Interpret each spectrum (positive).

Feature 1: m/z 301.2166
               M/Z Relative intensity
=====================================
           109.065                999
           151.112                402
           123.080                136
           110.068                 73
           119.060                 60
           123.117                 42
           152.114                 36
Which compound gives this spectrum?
Composition C20H29O2+; not identified further. RT = 4.8 min.
Possible structures for C10H14O [2M+H]+ (probability): 4-Propylanisole, CCCc1ccc(OC)cc1: 0.22 | Carvacrol, Cc1ccc(C(C)C)cc1O: 0.06 | not listed: 0.72
Peak assignments: m/z 151.112 C10H15O+ | m/z 123.117 C9H15+ | m/z 123.080 C8H11O+ | m/z 109.065 C7H9O+

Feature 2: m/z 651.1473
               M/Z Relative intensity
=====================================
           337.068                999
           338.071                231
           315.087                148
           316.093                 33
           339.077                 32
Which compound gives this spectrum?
Composition C34H28NaO12+; not identified further. Class: Isoflavonoids. RT = 5.5 min.
Peak assignments: m/z 337.068 C17H14NaO6+ | m/z 315.087 C17H15O6+

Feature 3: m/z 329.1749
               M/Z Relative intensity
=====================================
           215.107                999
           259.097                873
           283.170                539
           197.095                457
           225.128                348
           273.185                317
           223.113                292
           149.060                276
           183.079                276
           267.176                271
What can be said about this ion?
Composition C20H25O4+; not identified further. RT = 5.6 min.
Peak assignments: m/z 283.170 C19H23O2+ | m/z 273.185 C18H25O2+ | m/z 259.097 C15H15O4+ | m/z 225.128 C16H17O+ | m/z 215.107 C14H15O2+ | m/z 197.095 C14H13O+ | m/z 149.060 C9H9O2+

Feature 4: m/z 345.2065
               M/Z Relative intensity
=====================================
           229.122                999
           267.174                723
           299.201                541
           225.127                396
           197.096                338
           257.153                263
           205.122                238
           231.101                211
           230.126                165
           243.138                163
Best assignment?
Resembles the [M+H]+ spectrum of carnosol (CC(C)c1cc2c(c(O)c1O)C13CCCC(C)(C)C1CC2OC3=O, m/z 331.1904); the precursor differs by +CH2. Likely C21H28O4, observed as [M+H]+. Likely change: one more CH2 (methylated form or homolog). Treat the relationship as a lead only. RT = 5.6 min.
Peak assignments: m/z 299.201 C20H27O2+ | m/z 267.174 C19H23O+ | m/z 257.153 C17H21O2+ | m/z 243.138 C16H19O2+ | m/z 229.122 C15H17O2+ | m/z 225.127 C16H17O+ | m/z 205.122 C13H17O2+ | m/z 197.096 C14H13O+

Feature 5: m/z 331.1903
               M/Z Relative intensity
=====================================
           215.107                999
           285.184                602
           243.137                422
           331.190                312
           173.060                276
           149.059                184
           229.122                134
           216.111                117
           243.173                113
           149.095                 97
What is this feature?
Ion C20H27O4+, likely [M+H]+ of C20H26O4; structure open. Class: Prenol lipids. RT = 6.2 min.
Possible structures for C20H26O4 [M+H]+ (probability): CC(C)c1cc2c(cc1O)C1(C(=O)O)CCCC(C)(C)C1CC2=O: 0.11 | Carnosol, CC(C)c1cc2c(c(O)c1O)C13CCCC(C)(C)C1CC2OC3=O: 0.07 | CC(C)c1cc2c(cc1O)C1(C(=O)O)CC(=O)CC(C)(C)C1CC2: 0.06 | CC(C)c1c(O)cc2c(c1O)C1CC3C(C)(C)CCCC23C(=O)O1: 0.04 | not listed: 0.72
Peak assignments: m/z 331.190 C20H27O4+ (precursor) | m/z 285.184 C19H25O2+ | m/z 243.137 C16H19O2+ | m/z 229.122 C15H17O2+ | m/z 215.107 C14H15O2+ | m/z 173.060 C11H9O2+ | m/z 149.095 C10H13O+ | m/z 149.059 C9H9O2+

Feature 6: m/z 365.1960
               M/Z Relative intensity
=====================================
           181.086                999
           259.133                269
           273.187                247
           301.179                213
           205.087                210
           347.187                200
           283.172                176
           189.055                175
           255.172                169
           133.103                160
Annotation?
Ion C20H29O6+, likely [M+H]+ of C20H28O6; structure open. RT = 6.3 min.
Peak assignments: m/z 301.179 C19H25O3+ | m/z 259.133 C16H19O3+ | m/z 205.087 C12H13O3+ | m/z 189.055 C11H9O3+ | m/z 181.086 C10H13O3+

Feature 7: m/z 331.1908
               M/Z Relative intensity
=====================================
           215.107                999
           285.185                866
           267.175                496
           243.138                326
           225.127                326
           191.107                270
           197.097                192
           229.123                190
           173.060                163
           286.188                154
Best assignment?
Level 2: carnosol | C20H26O4 | [M+H]+ | CC(C)c1cc2c(c(O)c1O)C13CCCC(C)(C)C1CC2OC3=O. Compound class: Lipids and lipid-like molecules > Prenol lipids. RT = 6.6 min.
Peak assignments: m/z 285.185 C19H25O2+ | m/z 267.175 C19H23O+ | m/z 243.138 C16H19O2+ | m/z 229.123 C15H17O2+ | m/z 225.127 C16H17O+ | m/z 215.107 C14H15O2+ | m/z 197.097 C14H13O+ | m/z 191.107 C12H15O2+ | m/z 173.060 C11H9O2+

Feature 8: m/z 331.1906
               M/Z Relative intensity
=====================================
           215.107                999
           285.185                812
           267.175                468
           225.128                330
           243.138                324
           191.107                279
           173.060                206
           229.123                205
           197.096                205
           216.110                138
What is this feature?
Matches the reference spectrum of carnosol. Formula C20H26O4, ion [M+H]+, structure O=C1OC2CC3C(C)(C)CCCC13c1c2cc(C(C)C)c(O)c1O. Class: Lipids and lipid-like molecules > Prenol lipids. RT = 6.6 min.
Peak assignments: m/z 285.185 C19H25O2+ | m/z 267.175 C19H23O+ | m/z 243.138 C16H19O2+ | m/z 229.123 C15H17O2+ | m/z 225.128 C16H17O+ | m/z 215.107 C14H15O2+ | m/z 197.096 C14H13O+ | m/z 191.107 C12H15O2+ | m/z 173.060 C11H9O2+

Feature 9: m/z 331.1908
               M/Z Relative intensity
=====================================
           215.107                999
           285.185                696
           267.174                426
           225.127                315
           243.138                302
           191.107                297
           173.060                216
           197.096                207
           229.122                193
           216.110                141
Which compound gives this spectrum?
Putatively carnosol (C20H26O4, [M+H]+): CC(C)c1cc2c(c(O)c1O)C13CCCC(C)(C)C1CC2OC3=O. (Lipids and lipid-like molecules / Prenol lipids). RT = 6.7 min.
Peak assignments: m/z 285.185 C19H25O2+ | m/z 267.174 C19H23O+ | m/z 243.138 C16H19O2+ | m/z 229.122 C15H17O2+ | m/z 225.127 C16H17O+ | m/z 215.107 C14H15O2+ | m/z 197.096 C14H13O+ | m/z 191.107 C12H15O2+ | m/z 173.060 C11H9O2+

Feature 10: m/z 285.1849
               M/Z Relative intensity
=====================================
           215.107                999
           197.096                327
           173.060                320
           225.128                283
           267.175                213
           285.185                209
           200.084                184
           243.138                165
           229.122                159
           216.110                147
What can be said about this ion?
Composition C19H25O2+; not identified further. RT = 6.7 min.
Peak assignments: m/z 285.185 C19H25O2+ (precursor) | m/z 267.175 C19H23O+ | m/z 243.138 C16H19O2+ | m/z 229.122 C15H17O2+ | m/z 225.128 C16H17O+ | m/z 215.107 C14H15O2+ | m/z 200.084 C13H12O2+• | m/z 197.096 C14H13O+ | m/z 173.060 C11H9O2+

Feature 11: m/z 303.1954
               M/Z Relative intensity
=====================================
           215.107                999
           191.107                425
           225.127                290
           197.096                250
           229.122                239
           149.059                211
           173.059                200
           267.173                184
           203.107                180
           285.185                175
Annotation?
Composition C19H27O3+; not identified further. Class: Prenol lipids. RT = 6.7 min.
Peak assignments: m/z 285.185 C19H25O2+ | m/z 267.173 C19H23O+ | m/z 229.122 C15H17O2+ | m/z 225.127 C16H17O+ | m/z 215.107 C14H15O2+ | m/z 203.107 C13H15O2+ | m/z 191.107 C12H15O2+ | m/z 173.059 C11H9O2+ | m/z 149.059 C9H9O2+

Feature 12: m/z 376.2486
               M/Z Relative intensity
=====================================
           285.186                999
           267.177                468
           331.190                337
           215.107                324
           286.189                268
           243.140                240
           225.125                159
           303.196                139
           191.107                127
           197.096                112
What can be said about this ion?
Composition C22H34NO4+; not identified further. Class: Prenol lipids. RT = 6.7 min.
Peak assignments: m/z 331.190 C20H27O4+ | m/z 303.196 C19H27O3+ | m/z 285.186 C19H25O2+ | m/z 215.107 C14H15O2+ | m/z 197.096 C14H13O+ | m/z 191.107 C12H15O2+

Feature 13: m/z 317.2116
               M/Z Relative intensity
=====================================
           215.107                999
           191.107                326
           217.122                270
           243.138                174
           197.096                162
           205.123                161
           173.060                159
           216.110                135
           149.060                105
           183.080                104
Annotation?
Composition C20H29O3+; not identified further. Class: Prenol lipids. RT = 7.0 min.
Peak assignments: m/z 243.138 C16H19O2+ | m/z 217.122 C14H17O2+ | m/z 215.107 C14H15O2+ | m/z 205.123 C13H17O2+ | m/z 191.107 C12H15O2+ | m/z 173.060 C11H9O2+ | m/z 149.060 C9H9O2+

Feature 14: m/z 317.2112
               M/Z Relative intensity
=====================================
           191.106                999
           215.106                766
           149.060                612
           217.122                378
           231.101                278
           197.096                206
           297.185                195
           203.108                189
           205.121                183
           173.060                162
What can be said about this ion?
Composition C20H29O3+; not identified further. Class: Prenol lipids. RT = 7.1 min.
Possible structures (probability): CC1(C(=O)O)CCCC2(C)C3=CCC4CC3(CCC12)CC4(O)CO as [M+H-H2O]+: 0.30 | 11-Hydroxysugiol, CC(C)c1cc2c(c(O)c1O)C1(C)CCCC(C)(C)C1CC2=O as [M+H]+: 0.11 | 20-deoxocarnosol, CC(C)c1cc2c(c(O)c1O)C13CCCC(C)(C)C1CC2OC3 as [M+H]+: 0.04 | Royleanone, CC(C)C1=C(O)C2=C(C(=O)C1=O)C1(C)CCCC(C)(C)C1CC2 as [M+H]+: 0.04 | CC(C)c1cc2c(c(O)c1O)C13CCCC(C)(C)C1CC2CO3 as [M+H]+: 0.04 | not listed: 0.47
Peak assignments: m/z 231.101 C14H15O3+ | m/z 217.122 C14H17O2+ | m/z 215.106 C14H15O2+ | m/z 191.106 C12H15O2+ | m/z 173.060 C11H9O2+ | m/z 149.060 C9H9O2+

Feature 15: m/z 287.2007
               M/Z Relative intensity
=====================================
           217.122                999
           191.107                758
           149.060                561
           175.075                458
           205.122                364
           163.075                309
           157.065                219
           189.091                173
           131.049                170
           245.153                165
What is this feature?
Composition C19H27O2+; not identified further. Class: Prenol lipids. RT = 7.2 min.
Peak assignments: m/z 245.153 C16H21O2+ | m/z 217.122 C14H17O2+ | m/z 205.122 C13H17O2+ | m/z 191.107 C12H15O2+ | m/z 189.091 C12H13O2+ | m/z 175.075 C11H11O2+ | m/z 163.075 C10H11O2+ | m/z 157.065 C11H9O+ | m/z 149.060 C9H9O2+ | m/z 131.049 C9H7O+

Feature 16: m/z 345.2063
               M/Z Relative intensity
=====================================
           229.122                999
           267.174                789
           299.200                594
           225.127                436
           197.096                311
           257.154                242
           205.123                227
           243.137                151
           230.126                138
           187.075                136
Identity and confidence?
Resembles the [M+H]+ spectrum of carnosol (CC(C)c1cc2c(c(O)c1O)C13CCCC(C)(C)C1CC2OC3=O, m/z 331.1904); the precursor differs by +CH2. Formula C21H28O4, [M+H]+. Probably one more CH2 (methylated form or homolog); the site is not known. The scaffold is a hypothesis. RT = 7.2 min.
Peak assignments: m/z 299.200 C20H27O2+ | m/z 267.174 C19H23O+ | m/z 257.154 C17H21O2+ | m/z 243.137 C16H19O2+ | m/z 229.122 C15H17O2+ | m/z 225.127 C16H17O+ | m/z 205.123 C13H17O2+ | m/z 197.096 C14H13O+ | m/z 187.075 C12H11O2+

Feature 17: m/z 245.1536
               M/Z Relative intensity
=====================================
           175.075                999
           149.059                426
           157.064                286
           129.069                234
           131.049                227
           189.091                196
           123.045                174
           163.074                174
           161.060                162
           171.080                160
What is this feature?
Composition C16H21O2+; not identified further. RT = 7.2 min.
Peak assignments: m/z 189.091 C12H13O2+ | m/z 175.075 C11H11O2+ | m/z 171.080 C12H11O+ | m/z 163.074 C10H11O2+ | m/z 161.060 C10H9O2+ | m/z 157.064 C11H9O+ | m/z 149.059 C9H9O2+ | m/z 131.049 C9H7O+ | m/z 129.069 C10H9+ | m/z 123.045 C7H7O2+

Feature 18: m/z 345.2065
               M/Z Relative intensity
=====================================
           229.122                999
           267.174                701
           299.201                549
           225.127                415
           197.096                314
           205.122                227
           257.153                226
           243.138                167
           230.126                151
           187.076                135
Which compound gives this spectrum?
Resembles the [M+H]+ spectrum of carnosol (CC(C)c1cc2c(c(O)c1O)C13CCCC(C)(C)C1CC2OC3=O, m/z 331.1904); the precursor differs by +CH2. Likely C21H28O4, observed as [M+H]+. Most simply one more CH2 (methylated form or homolog), position undetermined. The formula is firmer than the structure. RT = 7.3 min.
Peak assignments: m/z 299.201 C20H27O2+ | m/z 267.174 C19H23O+ | m/z 257.153 C17H21O2+ | m/z 243.138 C16H19O2+ | m/z 229.122 C15H17O2+ | m/z 225.127 C16H17O+ | m/z 205.122 C13H17O2+ | m/z 197.096 C14H13O+ | m/z 187.076 C12H11O2+

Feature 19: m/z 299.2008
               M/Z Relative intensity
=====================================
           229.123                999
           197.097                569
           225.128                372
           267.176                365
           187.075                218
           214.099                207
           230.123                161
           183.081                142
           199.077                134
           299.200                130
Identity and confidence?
Composition C20H27O2+; not identified further. RT = 7.3 min.
Possible structures for C20H26O2 [M+H]+ (probability): COc1c(C(C)C)cc2c(c1O)C1=C(CC2)C(C)(C)CC=C1 (in silico): 0.06 | CC(C)c1c(O)ccc2c1C(=O)C=C1C(C)(C)CCCC12C: 0.04 | not listed: 0.90
Peak assignments: m/z 299.200 C20H27O2+ (precursor) | m/z 229.123 C15H17O2+ | m/z 225.128 C16H17O+ | m/z 214.099 C14H14O2+• | m/z 197.097 C14H13O+ | m/z 187.075 C12H11O2+ | m/z 183.081 C13H11O+

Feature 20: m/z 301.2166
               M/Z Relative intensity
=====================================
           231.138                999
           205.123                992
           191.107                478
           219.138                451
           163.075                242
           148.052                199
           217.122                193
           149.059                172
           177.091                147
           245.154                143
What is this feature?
Composition C20H29O2+; not identified further. RT = 7.5 min.
Peak assignments: m/z 245.154 C16H21O2+ | m/z 231.138 C15H19O2+ | m/z 219.138 C14H19O2+ | m/z 217.122 C14H17O2+ | m/z 205.123 C13H17O2+ | m/z 191.107 C12H15O2+ | m/z 177.091 C11H13O2+ | m/z 163.075 C10H11O2+ | m/z 149.059 C9H9O2+ | m/z 148.052 C9H8O2+•

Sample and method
Source given for the study: food metagenome
Acquired on: maXis
Sample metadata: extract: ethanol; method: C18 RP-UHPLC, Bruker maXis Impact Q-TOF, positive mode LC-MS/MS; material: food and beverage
Title: Global Foodomics dataset 3500
MassIVE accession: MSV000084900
